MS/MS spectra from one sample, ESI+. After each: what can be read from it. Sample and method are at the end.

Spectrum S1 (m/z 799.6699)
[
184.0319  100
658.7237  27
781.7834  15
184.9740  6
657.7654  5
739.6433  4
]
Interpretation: No annotation. It comes off at 61.9 min.

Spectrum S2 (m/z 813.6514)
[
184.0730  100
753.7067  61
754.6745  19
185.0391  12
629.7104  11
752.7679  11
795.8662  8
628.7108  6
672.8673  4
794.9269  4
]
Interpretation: Unknown. It comes off at 61.9 min.

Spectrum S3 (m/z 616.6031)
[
264.2691  100 [C18H34N+]
250.2538  33 [C17H32N+]
282.2799  21 [C18H36NO+]
252.2694  13 [C17H34N+]
265.2725  6
268.2640  6 [C17H34NO+]
238.2537  4 [C16H32N+]
]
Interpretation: Lipid: Cer 41:2;O2 (C41H79NO3, [M+H-H2O]+). Sum composition; the individual chains are not resolved. It comes off at 62.8 min.

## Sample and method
Sample origin: Homo sapiens
Mass spectrometer: LTQ Orbitrap Velos
Study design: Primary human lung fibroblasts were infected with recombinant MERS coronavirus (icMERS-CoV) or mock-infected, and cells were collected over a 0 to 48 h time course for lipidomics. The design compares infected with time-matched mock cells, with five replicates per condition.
Material: primary lung fibroblasts
Time: 48 h
Treatment: icMERS-CoV infection
Method: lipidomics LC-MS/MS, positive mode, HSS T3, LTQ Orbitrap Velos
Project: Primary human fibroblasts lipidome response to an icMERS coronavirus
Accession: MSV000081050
